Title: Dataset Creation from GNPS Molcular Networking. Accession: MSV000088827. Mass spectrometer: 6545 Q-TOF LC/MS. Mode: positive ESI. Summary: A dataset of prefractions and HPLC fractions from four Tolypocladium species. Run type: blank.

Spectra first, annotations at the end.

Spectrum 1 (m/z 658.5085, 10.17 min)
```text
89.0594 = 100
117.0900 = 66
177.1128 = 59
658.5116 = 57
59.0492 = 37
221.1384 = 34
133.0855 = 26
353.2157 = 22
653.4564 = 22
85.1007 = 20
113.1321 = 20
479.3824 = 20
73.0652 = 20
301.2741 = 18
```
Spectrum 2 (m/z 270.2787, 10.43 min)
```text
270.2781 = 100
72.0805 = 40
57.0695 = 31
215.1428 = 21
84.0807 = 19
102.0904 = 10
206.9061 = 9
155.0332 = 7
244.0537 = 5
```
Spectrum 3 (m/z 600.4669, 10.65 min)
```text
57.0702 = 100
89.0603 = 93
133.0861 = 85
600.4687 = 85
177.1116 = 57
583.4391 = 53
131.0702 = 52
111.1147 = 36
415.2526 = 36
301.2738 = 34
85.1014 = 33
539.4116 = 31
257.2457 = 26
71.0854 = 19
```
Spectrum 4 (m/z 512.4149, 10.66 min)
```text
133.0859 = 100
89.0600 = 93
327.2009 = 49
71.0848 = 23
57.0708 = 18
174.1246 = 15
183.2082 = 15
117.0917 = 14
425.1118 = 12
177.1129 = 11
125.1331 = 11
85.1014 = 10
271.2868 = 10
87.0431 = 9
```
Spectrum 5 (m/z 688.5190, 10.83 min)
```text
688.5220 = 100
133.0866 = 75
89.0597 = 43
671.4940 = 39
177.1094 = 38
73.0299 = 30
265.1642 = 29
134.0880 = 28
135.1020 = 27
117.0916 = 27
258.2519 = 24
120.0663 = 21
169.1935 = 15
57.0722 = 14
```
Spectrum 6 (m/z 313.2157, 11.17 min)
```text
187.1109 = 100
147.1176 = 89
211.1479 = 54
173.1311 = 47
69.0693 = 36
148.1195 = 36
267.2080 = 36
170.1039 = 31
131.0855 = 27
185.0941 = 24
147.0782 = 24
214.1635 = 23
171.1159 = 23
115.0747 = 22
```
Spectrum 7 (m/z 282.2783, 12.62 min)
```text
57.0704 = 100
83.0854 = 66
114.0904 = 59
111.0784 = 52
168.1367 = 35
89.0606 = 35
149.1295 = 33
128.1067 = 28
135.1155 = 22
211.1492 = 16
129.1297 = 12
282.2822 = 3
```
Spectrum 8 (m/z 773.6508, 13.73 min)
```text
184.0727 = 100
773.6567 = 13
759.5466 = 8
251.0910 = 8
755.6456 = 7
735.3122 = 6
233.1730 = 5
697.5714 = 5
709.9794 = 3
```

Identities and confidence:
1 (658.5085): Composition C33H72NO11+; not identified further. Likely class: Organooxygen compounds.
Peak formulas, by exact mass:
  59.0492 C3H7O+
  73.0652 C4H9O+
  85.1007 C6H13+
  89.0594 C4H9O2+
  113.1321 C8H17+
  117.0900 C6H13O2+
  133.0855 C6H13O3+
  177.1128 C8H17O4+
  221.1384 C10H21O5+
  301.2741 C18H37O3+
  353.2157 C16H33O8+
  658.5116 C33H72NO11+ precursor
2 (270.2787): Composition C17H36NO+; not identified further.
Candidates, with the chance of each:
  4-dodecyl-4-methylmorpholin-4-ium, CCCCCCCCCCCC[N+]1(C)CCOCC1 as [M]+: 8%
  Capsi-amide, CC(=O)NCCCCCCCCCCCCC(C)C as [M+H]+: 5%
  3-(4-nonylpiperidin-1-yl)propan-1-ol, CCCCCCCCCC1CCN(CCCO)CC1 as [M+H]+: 3%
  other: 84%
Peak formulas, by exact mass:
  57.0695 C4H9+
  72.0805 C4H10N+
  84.0807 C5H10N+
  102.0904 C5H12NO+
  270.2781 C17H36NO+ precursor
3 (600.4669): C30H62O10, [M+NH4]+: Polidocanol or an isomer (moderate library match). CCCCCCCCCCCCOCCOCCOCCOCCOCCOCCOCCOCCOCCO Chain, branch and double-bond positions are not determined. Compound class: Organooxygen compounds.
Peak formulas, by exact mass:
  57.0702 C4H9+
  71.0854 C5H11+
  85.1014 C6H13+
  89.0603 C4H9O2+
  131.0702 C6H11O3+
  133.0861 C6H13O3+
  177.1116 C8H17O4+
  257.2457 C16H33O2+
  301.2738 C18H37O3+
  415.2526 C18H39O10+
  583.4391 C30H63O10+ loss of NH3
  600.4687 C30H66NO10+ precursor
4 (512.4149): Ion C26H58NO8+, likely [M+NH4]+ of C26H54O8; structure open. Likely class: Organooxygen compounds.
Candidates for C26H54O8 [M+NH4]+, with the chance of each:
  Dodecylheptaglycol, CCCCCCCCCCCCOCCOCCOCCOCCOCCOCCOCCO: 30%
  CCCCCCCCCCC(C)OCCOCCOCCOCCOCCOCCOCCO (in silico): 5%
  other: 65%
Peak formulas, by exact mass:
  57.0708 C4H9+
  71.0848 C5H11+
  85.1014 C6H13+
  87.0431 C4H7O2+
  89.0600 C4H9O2+
  117.0917 C6H13O2+
  125.1331 C9H17+
  133.0859 C6H13O3+
  177.1129 C8H17O4+
  327.2009 C14H31O8+
5 (688.5190): Composition C34H74NO12+; not identified further. Likely class: Organooxygen compounds.
Peak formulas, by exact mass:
  89.0597 C4H9O2+
  117.0916 C6H13O2+
  133.0866 C6H13O3+
  135.1020 C6H15O3+
  265.1642 C12H25O6+
  671.4940 C34H71O12+ loss of NH3
  688.5220 C34H74NO12+ precursor
6 (313.2157): Composition C21H29O2+; not identified further.
Peak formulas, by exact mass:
  69.0693 C5H9+
  115.0747 C6H11O2+
  131.0855 C10H11+
  147.1176 C11H15+
  171.1159 C13H15+
  173.1311 C13H17+
  187.1109 C13H15O+
  211.1479 C16H19+
7 (282.2783): Ion C18H36NO+, likely [M+H]+ of C18H35NO; structure open.
Peak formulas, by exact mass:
  57.0704 C4H9+
  83.0854 C6H11+
  114.0904 C6H12NO+
  128.1067 C7H14NO+
8 (773.6508): Level 3: SM 39:1;O2 | C44H89N2O6P | [M+H]+. Only the total of carbons and double bonds is known.
Peak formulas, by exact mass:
  184.0727 C5H15NO4P+
  755.6456 C44H88N2O5P+ loss of H2O
  773.6567 C44H90N2O6P+ precursor
